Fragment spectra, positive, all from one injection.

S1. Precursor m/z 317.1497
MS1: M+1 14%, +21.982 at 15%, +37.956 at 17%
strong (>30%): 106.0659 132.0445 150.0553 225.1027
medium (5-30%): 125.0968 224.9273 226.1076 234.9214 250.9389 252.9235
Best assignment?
Formula only (level 4): C17H20N2O4, [M+H]+. RT 15.0 min. CE 30.
Peak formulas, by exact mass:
- 106.0659: C7H8N+
- 125.0968: C8H13O+
- 132.0445: C8H6NO+
- 150.0553: C8H8NO2+
- 225.1027: C14H13N2O+ (loss of C3H8O3)

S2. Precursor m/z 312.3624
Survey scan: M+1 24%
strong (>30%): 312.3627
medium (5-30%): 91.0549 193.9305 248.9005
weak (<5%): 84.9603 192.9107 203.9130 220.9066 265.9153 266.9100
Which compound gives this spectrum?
No confident match or formula. RT 15.0 min. CE 30.

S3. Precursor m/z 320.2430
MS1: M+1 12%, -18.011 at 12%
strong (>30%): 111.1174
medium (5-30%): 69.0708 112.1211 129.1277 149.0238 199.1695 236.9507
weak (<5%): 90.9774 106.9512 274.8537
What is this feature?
Likely formula C16H30O5 ([M+NH4]+, ion C16H34NO5+). RT 15.2 min. CE 30.
Peak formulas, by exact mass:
- 69.0708: C5H9+
- 111.1174: C8H15+
- 129.1277: C8H17O+
- 199.1695: C12H23O2+

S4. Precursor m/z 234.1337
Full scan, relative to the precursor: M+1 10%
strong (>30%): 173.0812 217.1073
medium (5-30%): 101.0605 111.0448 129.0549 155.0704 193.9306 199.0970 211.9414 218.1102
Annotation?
Composition C10H20NO5+; not identified further. RT 14.9 min. CE 30.
Peak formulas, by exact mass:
- 101.0605: C5H9O2+
- 111.0448: C6H7O2+
- 129.0549: C6H9O3+
- 155.0704: C8H11O3+ (loss of C2H9NO2)
- 173.0812: C8H13O4+ (loss of C2H7NO)
- 199.0970: C10H15O4+ (loss of H2O + NH3)
- 217.1073: C10H17O5+ (loss of NH3)

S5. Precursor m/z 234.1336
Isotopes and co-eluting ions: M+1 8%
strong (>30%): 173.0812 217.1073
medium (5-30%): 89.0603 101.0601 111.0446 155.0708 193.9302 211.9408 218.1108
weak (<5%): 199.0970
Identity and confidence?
Composition C10H20NO5+; not identified further. RT 15.2 min. CE 30.
Peak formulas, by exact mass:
- 89.0603: C4H9O2+
- 101.0601: C5H9O2+
- 111.0446: C6H7O2+
- 155.0708: C8H11O3+ (loss of C2H9NO2)
- 173.0812: C8H13O4+ (loss of C2H7NO)
- 199.0970: C10H15O4+ (loss of H2O + NH3)
- 217.1073: C10H17O5+ (loss of NH3)

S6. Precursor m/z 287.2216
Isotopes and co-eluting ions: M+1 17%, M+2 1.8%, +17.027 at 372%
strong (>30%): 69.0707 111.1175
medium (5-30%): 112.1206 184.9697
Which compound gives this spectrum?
Neutral formula C16H30O4 ([M+H]+); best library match 2,2,4-Trimethyl-1,3-pentadienol diisobutyrate, SMILES CC(C)C(=O)OCC(C)(C)C(OC(=O)C(C)C)C(C)C. Compound class: Organic acids and derivatives / Carboxylic acids and derivatives. RT 15.0 min. CE 30.
Peak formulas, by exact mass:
- 69.0707: C5H9+
- 111.1175: C8H15+

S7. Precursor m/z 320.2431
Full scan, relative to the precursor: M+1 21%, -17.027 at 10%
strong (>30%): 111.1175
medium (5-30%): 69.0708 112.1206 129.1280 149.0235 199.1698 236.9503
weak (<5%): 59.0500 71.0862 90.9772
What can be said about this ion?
Likely formula C16H30O5 ([M+NH4]+, ion C16H34NO5+). RT 14.9 min. CE 30.
Peak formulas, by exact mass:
- 59.0500: C3H7O+
- 69.0708: C5H9+
- 111.1175: C8H15+
- 129.1280: C8H17O+
- 199.1698: C12H23O2+

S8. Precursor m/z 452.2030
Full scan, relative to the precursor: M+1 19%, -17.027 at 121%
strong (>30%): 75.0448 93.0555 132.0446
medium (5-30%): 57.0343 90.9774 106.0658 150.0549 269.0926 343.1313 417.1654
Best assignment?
Likely formula C21H26N2O8 ([M+NH4]+, ion C21H30N3O8+). Likely class: Benzene and substituted derivatives. RT 15.1 min. CE 30.
Peak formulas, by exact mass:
- 57.0343: C3H5O+
- 75.0448: C3H7O2+
- 93.0555: C3H9O3+
- 106.0658: C7H8N+
- 132.0446: C8H6NO+
- 150.0549: C8H8NO2+
Possible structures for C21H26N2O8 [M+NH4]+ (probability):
- O=C(Nc1ccc(Cc2ccc(NC(=O)OCC(O)CO)cc2)cc1)OCC(O)CO (in silico): 21%
- O=C(Nc1ccc(Cc2ccc(NC(=O)OC(CO)CO)cc2)cc1)OC(CO)CO: 6%
- none of these: 73%

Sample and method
Species named by the depositors: Reticulitermes speratus
MS platform: Q Exactive
Sample metadata: isolate: PKMC_MT548; tissue: Primary king midgut content; organism: Reticulitermes speratus; sex: male
